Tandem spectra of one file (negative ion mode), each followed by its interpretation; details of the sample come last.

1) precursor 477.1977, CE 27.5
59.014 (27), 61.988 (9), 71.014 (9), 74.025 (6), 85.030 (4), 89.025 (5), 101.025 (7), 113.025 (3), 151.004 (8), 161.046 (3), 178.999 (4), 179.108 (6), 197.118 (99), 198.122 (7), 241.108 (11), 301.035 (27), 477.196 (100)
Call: Ion C21H33O12-, likely [M-H]- of C21H34O12; structure open. Confidence 0.94.
Peak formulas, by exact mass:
  59.014 C2H3O2-
  71.014 C3H3O2-
  89.025 C3H5O3-
  101.025 C4H5O3-
  179.108 C11H15O2-
  197.118 C11H17O3-
  241.108 C12H17O5-
  477.196 precursor

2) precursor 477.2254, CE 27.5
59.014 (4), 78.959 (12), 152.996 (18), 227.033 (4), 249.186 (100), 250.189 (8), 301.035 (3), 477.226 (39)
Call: LPG 16:3, C22H39O9P, [M-H]-; lysophosphatidylglycerol by its class-specific fragments. The chain is known only by its carbons and double bonds.
Peak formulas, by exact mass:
  78.959 O3P-
  152.996 C3H6O5P-
  249.186 C16H25O2-
  477.226 precursor

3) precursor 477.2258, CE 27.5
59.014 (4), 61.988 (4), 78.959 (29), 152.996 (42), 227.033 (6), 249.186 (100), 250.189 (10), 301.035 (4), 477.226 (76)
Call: lysophosphatidylglycerol; LPG 16:3; C22H39O9P; [M-H]-. The chain is known only by its carbons and double bonds.
Peak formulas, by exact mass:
  59.014 C2H3O2-
  78.959 O3P-
  152.996 C3H6O5P-
  227.033 C6H12O7P-
  249.186 C16H25O2-
  477.226 precursor

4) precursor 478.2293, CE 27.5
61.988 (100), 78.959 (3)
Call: Not annotated.

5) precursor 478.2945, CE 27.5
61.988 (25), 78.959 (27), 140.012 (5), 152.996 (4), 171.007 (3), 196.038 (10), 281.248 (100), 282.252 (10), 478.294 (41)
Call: Fragments are those of a lysophosphatidylethanolamine. Mass fits LPE 18:1, C23H46NO7P, as [M-H]-. The chain is known only by its carbons and double bonds.
Peak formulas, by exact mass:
  78.959 O3P-
  140.012 C2H7NO4P-
  152.996 C3H6O5P-
  196.038 C5H11NO5P-
  281.248 C18H33O2-
  478.294 precursor

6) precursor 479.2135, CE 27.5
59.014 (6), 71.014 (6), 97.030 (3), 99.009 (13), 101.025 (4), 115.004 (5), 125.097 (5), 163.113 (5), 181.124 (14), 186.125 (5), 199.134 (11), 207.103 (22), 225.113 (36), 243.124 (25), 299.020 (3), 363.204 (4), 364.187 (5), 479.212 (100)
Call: Ion C21H35O12-, likely [M-H]- of C21H36O12; structure open. Confidence 0.97.
Peak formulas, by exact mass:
  59.014 C2H3O2-
  71.014 C3H3O2-
  97.030 C5H5O2-
  99.009 C4H3O3-
  101.025 C4H5O3-
  115.004 C4H3O4-
  125.097 C8H13O-
  163.113 C11H15O-
  181.124 C11H17O2-
  199.134 C11H19O3-
  207.103 C12H15O3-
  225.113 C12H17O4-
  243.124 C12H19O5-
  363.204 C17H31O8-
  479.212 precursor

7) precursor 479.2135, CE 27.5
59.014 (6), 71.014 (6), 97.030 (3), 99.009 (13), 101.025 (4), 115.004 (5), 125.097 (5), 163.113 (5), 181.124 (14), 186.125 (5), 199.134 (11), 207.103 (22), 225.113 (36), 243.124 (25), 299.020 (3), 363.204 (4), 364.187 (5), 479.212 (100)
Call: Ion C21H35O12-, likely [M-H]- of C21H36O12; structure open. Confidence 0.97.
Peak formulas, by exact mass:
  59.014 C2H3O2-
  71.014 C3H3O2-
  97.030 C5H5O2-
  99.009 C4H3O3-
  101.025 C4H5O3-
  115.004 C4H3O4-
  125.097 C8H13O-
  163.113 C11H15O-
  181.124 C11H17O2-
  199.134 C11H19O3-
  207.103 C12H15O3-
  225.113 C12H17O4-
  243.124 C12H19O5-
  363.204 C17H31O8-
  479.212 precursor

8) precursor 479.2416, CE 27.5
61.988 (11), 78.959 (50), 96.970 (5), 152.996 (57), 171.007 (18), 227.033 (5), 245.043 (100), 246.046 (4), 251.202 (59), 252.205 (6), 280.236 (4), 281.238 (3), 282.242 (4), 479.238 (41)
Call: Lipid: LPG 16:2 (C22H41O9P, [M-H]-).
Peak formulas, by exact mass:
  78.959 O3P-
  96.970 H2O4P-
  152.996 C3H6O5P-
  171.007 C3H8O6P-
  227.033 C6H12O7P-
  245.043 C6H14O8P-
  251.202 C16H27O2-
  479.238 precursor

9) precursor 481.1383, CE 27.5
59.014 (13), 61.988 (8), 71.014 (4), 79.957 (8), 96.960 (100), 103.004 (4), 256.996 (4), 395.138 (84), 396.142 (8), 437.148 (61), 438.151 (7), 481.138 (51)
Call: Ion C19H29O12S-, likely [M-H]- of C19H30O12S; structure open. Confidence 0.95.
Peak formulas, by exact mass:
  59.014 C2H3O2-
  71.014 C3H3O2-
  96.960 HO4S-
  395.138 C16H27O9S- (C3H2O3 lost)
  437.148 C18H29O10S- (CO2 lost)
  481.138 precursor

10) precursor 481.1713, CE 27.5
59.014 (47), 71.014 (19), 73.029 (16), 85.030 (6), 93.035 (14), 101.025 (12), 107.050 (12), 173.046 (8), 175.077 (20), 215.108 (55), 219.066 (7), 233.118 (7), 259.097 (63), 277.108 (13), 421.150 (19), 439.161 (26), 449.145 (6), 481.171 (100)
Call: Composition C23H29O11-; not identified further. Confidence 1.00.
Peak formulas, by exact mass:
  59.014 C2H3O2-
  71.014 C3H3O2-
  73.029 C3H5O2-
  85.030 C4H5O2-
  93.035 C6H5O-
  101.025 C4H5O3-
  107.050 C7H7O-
  173.046 C7H9O5-
  175.077 C11H11O2-
  215.108 C14H15O2-
  219.066 C12H11O4-
  233.118 C14H17O3-
  259.097 C15H15O4-
  277.108 C15H17O5-
  421.150 C21H25O9- (C2H4O2 lost)
  439.161 C21H27O10- (C2H2O lost)
  449.145 C22H25O10- (CH4O lost)
  481.171 precursor

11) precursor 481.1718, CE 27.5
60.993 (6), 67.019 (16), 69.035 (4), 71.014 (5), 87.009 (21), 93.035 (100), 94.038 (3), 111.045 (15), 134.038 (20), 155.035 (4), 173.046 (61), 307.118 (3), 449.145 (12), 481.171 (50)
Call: Ion C23H29O11-, likely [M-H]- of C23H30O11; structure open. Likely class: Organooxygen compounds. Confidence 0.95.
Peak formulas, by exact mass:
  60.993 CHO3-
  67.019 C4H3O-
  69.035 C4H5O-
  71.014 C3H3O2-
  87.009 C3H3O3-
  93.035 C6H5O-
  111.045 C6H7O2-
  134.038 C8H6O2-•
  173.046 C7H9O5-
  449.145 C22H25O10- (CH4O lost)
  481.171 precursor

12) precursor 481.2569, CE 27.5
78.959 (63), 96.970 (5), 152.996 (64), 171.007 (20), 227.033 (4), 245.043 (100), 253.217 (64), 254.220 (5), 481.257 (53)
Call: Fragments are those of a lysophosphatidylglycerol. Mass fits LPG 16:1, C22H43O9P, as [M-H]-.
Peak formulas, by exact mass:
  78.959 O3P-
  96.970 H2O4P-
  152.996 C3H6O5P-
  171.007 C3H8O6P-
  227.033 C6H12O7P-
  245.043 C6H14O8P-
  253.217 C16H29O2-
  481.257 precursor

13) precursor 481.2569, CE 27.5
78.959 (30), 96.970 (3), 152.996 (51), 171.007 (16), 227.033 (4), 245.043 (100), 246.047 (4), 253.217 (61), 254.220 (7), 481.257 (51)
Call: lysophosphatidylglycerol; LPG 16:1; C22H43O9P; [M-H]-. The chain is known only by its carbons and double bonds.
Peak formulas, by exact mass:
  78.959 O3P-
  152.996 C3H6O5P-
  171.007 C3H8O6P-
  227.033 C6H12O7P-
  245.043 C6H14O8P-
  253.217 C16H29O2-
  481.257 precursor

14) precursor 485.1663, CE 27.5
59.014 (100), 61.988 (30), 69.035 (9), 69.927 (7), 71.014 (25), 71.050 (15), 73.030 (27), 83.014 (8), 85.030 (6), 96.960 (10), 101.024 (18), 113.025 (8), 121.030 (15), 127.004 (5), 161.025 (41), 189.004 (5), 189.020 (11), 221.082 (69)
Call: Composition C22H29O12-; not identified further. Confidence 0.99.
Peak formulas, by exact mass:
  59.014 C2H3O2-
  69.035 C4H5O-
  71.014 C3H3O2-
  71.050 C4H7O-
  73.030 C3H5O2-
  83.014 C4H3O2-
  85.030 C4H5O2-
  101.024 C4H5O3-
  113.025 C5H5O3-
  121.030 C7H5O2-
  127.004 C5H3O4-
  161.025 C9H5O3-
  189.004 C6H5O7-
  221.082 C12H13O4-

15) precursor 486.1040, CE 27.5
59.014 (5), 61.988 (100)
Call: Precursor ion composition C23H20NO11-; no structure assigned.
Peak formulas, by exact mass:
  59.014 C2H3O2-

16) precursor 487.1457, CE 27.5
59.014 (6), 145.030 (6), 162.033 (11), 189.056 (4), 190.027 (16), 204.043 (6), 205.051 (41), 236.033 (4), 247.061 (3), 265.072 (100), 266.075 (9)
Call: Composition C21H27O13-; not identified further. Confidence 0.99.
Peak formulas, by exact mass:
  59.014 C2H3O2-
  145.030 C9H5O2-
  162.033 C9H6O3-•
  190.027 C10H6O4-•
  205.051 C11H9O4-
  265.072 C13H13O6-

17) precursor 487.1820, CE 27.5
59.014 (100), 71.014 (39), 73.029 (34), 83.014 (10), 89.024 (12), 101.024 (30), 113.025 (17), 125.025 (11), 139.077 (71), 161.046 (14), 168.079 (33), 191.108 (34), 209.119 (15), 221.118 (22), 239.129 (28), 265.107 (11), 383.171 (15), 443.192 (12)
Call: Composition C22H31O12-; not identified further. Confidence 0.98.
Peak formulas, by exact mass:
  59.014 C2H3O2-
  71.014 C3H3O2-
  73.029 C3H5O2-
  83.014 C4H3O2-
  89.024 C3H5O3-
  101.024 C4H5O3-
  113.025 C5H5O3-
  125.025 C6H5O3-
  139.077 C8H11O2-
  161.046 C6H9O5-
  168.079 C9H12O3-•
  191.108 C12H15O2-
  209.119 C12H17O3-
  221.118 C13H17O3-
  239.129 C13H19O4-
  383.171 C19H27O8-
  443.192 C21H31O10- (CO2 lost)

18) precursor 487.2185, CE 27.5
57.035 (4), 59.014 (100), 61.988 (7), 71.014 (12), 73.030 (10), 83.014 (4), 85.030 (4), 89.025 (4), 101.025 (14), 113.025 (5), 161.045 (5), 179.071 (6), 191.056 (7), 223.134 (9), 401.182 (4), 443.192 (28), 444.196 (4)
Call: Composition C23H35O11-; not identified further. Confidence 0.98.
Peak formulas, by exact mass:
  57.035 C3H5O-
  59.014 C2H3O2-
  71.014 C3H3O2-
  73.030 C3H5O2-
  83.014 C4H3O2-
  85.030 C4H5O2-
  101.025 C4H5O3-
  113.025 C5H5O3-
  161.045 C6H9O5-
  179.071 C10H11O3-
  191.056 C7H11O6-
  223.134 C13H19O3-
  401.182 C19H29O9- (C4H6O2 lost)
  443.192 C21H31O10- (C2H4O lost)

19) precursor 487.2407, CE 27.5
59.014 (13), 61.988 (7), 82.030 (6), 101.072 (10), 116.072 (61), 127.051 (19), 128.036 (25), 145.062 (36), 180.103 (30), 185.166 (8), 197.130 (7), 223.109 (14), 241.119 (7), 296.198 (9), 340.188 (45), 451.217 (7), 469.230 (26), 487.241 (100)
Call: Composition C21H35N4O9-; not identified further. Confidence 0.98.
Peak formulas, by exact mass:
  59.014 C2H3O2-
  82.030 C4H4NO-
  101.072 C4H9N2O-
  116.072 C5H10NO2-
  127.051 C5H7N2O2-
  128.036 C5H6NO3-
  145.062 C5H9N2O3-
  180.103 C10H14NO2-
  185.166 C10H21N2O-
  197.130 C10H17N2O2-
  223.109 C11H15N2O3-
  241.119 C11H17N2O4-
  296.198 C15H26N3O3-
  340.188 C16H26N3O5-
  469.230 C21H33N4O8- (H2O lost)
  487.241 precursor

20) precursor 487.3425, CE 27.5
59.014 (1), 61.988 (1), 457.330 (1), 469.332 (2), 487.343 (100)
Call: Composition C30H47O5-; not identified further. Confidence 0.99.
Peak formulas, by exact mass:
  59.014 C2H3O2-
  469.332 C30H45O4- (H2O lost)
  487.343 precursor

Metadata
Species named by the depositors: Coriandrum sativum
Mass spectrometer: Q Exactive
Data set: Reference metabolome of Coriandrum sativum, several tissues, redundant spectra removed
